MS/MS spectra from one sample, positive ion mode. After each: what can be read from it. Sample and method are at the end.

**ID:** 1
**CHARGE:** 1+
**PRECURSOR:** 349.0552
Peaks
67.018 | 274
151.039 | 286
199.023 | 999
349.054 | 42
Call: Ion formula C16H13O9+; adduct and structure open. Retention time: 2.8 min.
Peak formulas, by exact mass: 349.054 precursor; 199.023 C8H7O6+; 151.039 C8H7O3+; 67.018 C4H3O+

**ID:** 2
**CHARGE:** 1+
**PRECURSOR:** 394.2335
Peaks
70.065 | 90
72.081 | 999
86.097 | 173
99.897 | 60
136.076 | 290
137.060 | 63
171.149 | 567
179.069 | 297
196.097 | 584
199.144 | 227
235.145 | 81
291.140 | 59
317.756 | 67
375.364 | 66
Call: Ion C20H32N3O5+, likely [M+H]+ of C20H31N3O5; structure open. Likely class: Polypeptides. Retention time: 2.8 min.
Candidates for C20H31N3O5 [M+H]+, with the chance of each: 21% COC(=O)C(Cc1ccc(O)cc1)NC(=O)C(NC(=O)C(N)C(C)C)C(C)C (in silico); 79% not listed
Peak formulas, by exact mass: 235.145 C13H19N2O2+; 199.144 C10H19N2O2+; 196.097 C10H14NO3+; 179.069 C10H11O3+; 171.149 C9H19N2O+; 137.060 C8H9O2+; 136.076 C8H10NO+; 86.097 C5H12N+; 72.081 C4H10N+; 70.065 C4H8N+

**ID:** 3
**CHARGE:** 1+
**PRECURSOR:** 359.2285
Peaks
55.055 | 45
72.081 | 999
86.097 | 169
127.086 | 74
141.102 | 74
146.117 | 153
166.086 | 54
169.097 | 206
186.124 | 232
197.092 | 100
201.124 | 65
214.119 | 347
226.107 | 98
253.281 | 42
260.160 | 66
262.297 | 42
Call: Ion C16H31N4O5+, likely [M+H]+ of C16H30N4O5; structure open. Retention time: 2.9 min.
Candidates for C16H30N4O5 [M+H]+, with the chance of each: 6% COC(=O)C(CC(C)C)NC(=O)C(CC(N)=O)NC(=O)C(N)C(C)C (in silico); 5% CCC(C)C(NC(=O)C(CC(N)=O)NC(=O)C(N)C(C)C)C(=O)OC (in silico); 89% not listed
Peak formulas, by exact mass: 260.160 C11H22N3O4+ (loss of C5H9NO); 226.107 C11H16NO4+; 214.119 C9H16N3O3+; 201.124 C9H17N2O3+; 197.092 C9H13N2O3+; 186.124 C8H16N3O2+; 169.097 C8H13N2O2+; 166.086 C9H12NO2+; 146.117 C7H16NO2+; 141.102 C7H13N2O+; 127.086 C6H11N2O+; 86.097 C5H12N+; 72.081 C4H10N+; 55.055 C4H7+

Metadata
Source given for the study: environmental samples
Acquired on: Q Exactive
This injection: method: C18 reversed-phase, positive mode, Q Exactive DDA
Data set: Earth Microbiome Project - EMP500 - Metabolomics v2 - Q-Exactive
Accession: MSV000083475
